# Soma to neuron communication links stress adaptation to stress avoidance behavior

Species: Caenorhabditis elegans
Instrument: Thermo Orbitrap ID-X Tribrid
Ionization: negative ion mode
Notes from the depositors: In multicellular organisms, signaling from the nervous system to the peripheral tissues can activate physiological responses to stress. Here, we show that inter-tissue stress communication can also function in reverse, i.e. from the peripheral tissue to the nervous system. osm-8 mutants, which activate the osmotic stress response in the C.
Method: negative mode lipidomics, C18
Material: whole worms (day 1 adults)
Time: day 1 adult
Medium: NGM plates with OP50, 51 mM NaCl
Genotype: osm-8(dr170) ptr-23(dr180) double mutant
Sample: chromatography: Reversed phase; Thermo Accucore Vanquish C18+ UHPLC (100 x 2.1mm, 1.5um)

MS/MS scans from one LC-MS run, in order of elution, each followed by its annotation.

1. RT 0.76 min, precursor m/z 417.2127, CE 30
59.014 100 C2H3O2-
87.009 16 C3H3O3-
97.065 12 C6H9O-
160.896 12
185.040 11
403.269 15
ID: The ion is C20H33O9-.

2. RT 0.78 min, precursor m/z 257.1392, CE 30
59.014 100 C2H3O2- (C11H18O3 lost)
142.101 14
153.093 15 C9H13O2- (C4H8O3 lost)
175.062 14 C7H11O5- (C6H10 lost)
201.246 12
257.140 45 precursor
ID: The ion is C13H21O5-.

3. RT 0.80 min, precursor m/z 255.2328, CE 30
57.981 1
59.014 3 C2H3O2- (C14H28 lost)
85.030 1 C4H5O2- (C12H26 lost)
173.118 2
198.150 1
255.232 100 precursor
ID: The ion is C16H31O2-.

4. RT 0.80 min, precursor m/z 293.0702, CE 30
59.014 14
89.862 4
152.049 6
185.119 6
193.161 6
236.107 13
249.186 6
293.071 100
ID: Not annotated.

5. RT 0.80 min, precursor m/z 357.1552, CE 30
59.014 100 C2H3O2-
112.986 18
113.025 12 C5H5O3-
163.062 29 C6H11O5- (C11H14O3 lost)
297.135 31 C15H21O6- (C2H4O2 lost)
ID: The ion is C17H25O8-.

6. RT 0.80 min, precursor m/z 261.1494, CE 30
59.014 100 C2H3O2-
132.046 12
152.048 34 C8H8O3-•
152.106 7
179.097 8
ID: The ion is C16H21O3-.

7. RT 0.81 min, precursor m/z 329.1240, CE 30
59.014 100 C2H3O2-
75.062 10
143.072 14 C7H11O3- (C8H10O5 lost)
161.065 8
266.132 9
ID: The ion is C15H21O8-.

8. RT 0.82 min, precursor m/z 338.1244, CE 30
59.014 76 C2H3O2-
71.014 13 C3H3O2-
73.029 11 C3H5O2-
85.029 9 C4H5O2-
89.025 4
99.009 3
101.024 51 C4H5O3-
113.024 11 C5H5O3-
116.050 76 C8H6N-
159.029 4
161.045 23 C6H9O5- (C10H11NO2 lost)
186.056 6 C11H8NO2- (C5H12O5 lost)
200.072 5 C12H10NO2- (C4H10O5 lost)
278.103 100 C14H16NO5- (C2H4O2 lost)
ID: The ion is C16H20NO7-.
